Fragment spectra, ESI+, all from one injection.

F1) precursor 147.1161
55.0538[21] (C4H7+ (loss of C7H8)) / 56.9643[37] / 67.0536[10] (C5H7+ (loss of C6H8)) / 68.9816[13] / 79.0535[18] (C6H7+ (loss of C5H8)) / 84.9590[11] / 86.9920[21] / 91.0535[100] (C7H7+ (loss of C4H8)) / 93.0690[10] (C7H9+ (loss of C4H6)) / 101.0190[11] / 103.0535[12] (C8H7+ (loss of C3H8)) / 105.0024[25] / 105.0690[94] (C8H9+ (loss of C3H6)) / 117.0689[14] (C9H9+ (loss of C2H6)) / 118.9620[11] / 119.0181[19] / 119.0293[40] / 119.0846[71] (C9H11+ (loss of C2H4)) / 129.0688[9] / 132.9776[33] / 137.0398[25] / 147.1159[49] (precursor)
Ion formula C11H15+; adduct and structure open. May be an in-source fragment. RT = 19.2 min

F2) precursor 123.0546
53.0382[8] (C4H5+ (loss of C2H2N2O)) / 67.0537[7] / 72.9365[15] / 79.0535[4] / 80.0488[87] (C5H6N+ (loss of HNCO)) / 81.0692[6] / 90.9469[9] / 95.0484[8] / 96.0436[29] (C5H6NO+ (loss of HCN)) / 105.0025[15] / 123.0544[100] (precursor)
Tentative: Nicotinamide (C6H6N2O, [M+H]+), NC(=O)c1cccnc1, or a close isomer. Could also be Isonicotinamide (NC(=O)c1ccncc1). Compound class: Pyridines and derivatives. RT = 19.2 min

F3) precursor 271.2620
55.0538[30] (C4H7+) / 57.0331[9] (C3H5O+) / 57.0694[100] (C4H9+) / 67.0537[11] (C5H7+) / 69.0693[44] (C5H9+) / 71.0486[11] (C4H7O+) / 71.0850[43] (C5H11+) / 73.0643[7] (C4H9O+ (loss of C13H26O)) / 81.0692[30] (C6H9+ (loss of C11H26O2)) / 83.0848[23] (C6H11+ (loss of C11H24O2)) / 84.9589[20] / 85.1004[14] (C6H13+ (loss of C11H22O2)) / 93.0695[9] (C7H9+ (loss of C10H26O2)) / 95.0848[29] (C7H11+ (loss of C10H24O2)) / 97.1006[12] (C7H13+ (loss of C10H22O2)) / 103.0745[27] (C5H11O2+ (loss of C12H24)) / 107.0850[10] (C8H11+ (loss of C9H24O2)) / 109.1005[13] (C8H13+ (loss of C9H22O2)) / 117.0903[11] (C6H13O2+ (loss of C11H22)) / 121.1006[6] (C9H13+ (loss of C8H22O2)) / 123.1159[7] (C9H15+ (loss of C8H20O2)) / 271.2624[27] (precursor)
C17H35O2+; most likely C17H34O2 as [M+H]+. No structure assigned. Class: Fatty Acyls. RT = 19.2 min.
Chance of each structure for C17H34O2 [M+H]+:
- Methyl hexadecanoate, CCCCCCCCCCCCCCCC(=O)OC: 0.37
- other: 0.63

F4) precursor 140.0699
55.9340[16] / 56.0491[6] (C3H6N+ (loss of C4H4O2)) / 56.9643[10] / 59.9400[12] / 62.9285[9] / 67.0536[14] (C5H7+ (loss of C2H3NO2)) / 68.0488[11] (C4H6N+ (loss of C3H4O2)) / 73.9445[7] / 77.9503[8] / 80.0488[20] (C5H6N+ (loss of C2H4O2)) / 84.0802[6] (C5H10N+ (loss of C2O2)) / 85.9623[12] / 94.0644[100] (C6H8N+ (loss of CH2O2)) / 96.0437[8] (C5H6NO+ (loss of C2H4O)) / 98.0594[8] (C5H8NO+ (loss of C2H2O)) / 110.0596[6] (C6H8NO+ (loss of CH2O)) / 112.0384[11] (C5H6NO2+ (loss of C2H4)) / 112.0747[12] (C6H10NO+ (loss of CO)) / 121.9923[7] / 122.0593[30] (C7H8NO+ (loss of H2O)) / 138.0540[12] / 140.0696[35] (precursor)
Ion formula C7H10NO2+; adduct and structure open. RT = 19.2 min.
Chance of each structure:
- deferiprone, Cc1c(O)c(=O)ccn1C as [M+H]+: 0.07
- 5-(hydroxymethyl)-1-methylpyrrole-2-carbaldehyde, Cn1c(C=O)ccc1CO as [M+H]+: 0.06
- 1,4-dimethylpyridin-1-ium-2,3-diol, Cc1cc[n+](C)c(O)c1O as [M+H]+: 0.03
- other: 0.84

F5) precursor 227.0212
55.0536[33] (C4H7+ (loss of C2H4O7S)) / 57.0693[24] (C4H9+ (loss of C2H2O7S)) / 67.0536[16] (C5H7+ (loss of CH4O7S)) / 69.0692[21] (C5H9+ (loss of CH2O7S)) / 79.0534[10] (C6H7+ (loss of H4O7S)) / 81.0692[18] / 83.0847[20] / 84.9588[14] / 93.0690[14] / 95.0846[17] / 192.9795[12] (C5H5O6S+ (loss of CH6O)) / 209.0104[21] (C6H9O6S+ (loss of H2O)) / 210.9898[30] (C5H7O7S+ (loss of CH4)) / 211.0090[19] / 227.0199[100] (precursor)
Precursor ion composition C6H11O7S+; no structure assigned. RT = 19.2 min

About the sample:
Organism: Homo sapiens
Mass spectrometer: Orbitrap Fusion Lumos
Study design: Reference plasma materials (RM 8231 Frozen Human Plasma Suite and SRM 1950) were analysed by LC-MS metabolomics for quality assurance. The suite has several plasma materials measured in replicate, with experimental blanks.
Method: C18 HSS T3, positive mode
Material: plasma (NIST RM 8231 suite)
Extract: cold ethanol protein precipitation
Group: suite 3 material A
Project: RM 8231 Frozen Human Plasma Suite for Metabolomics (Fusion Lumos)
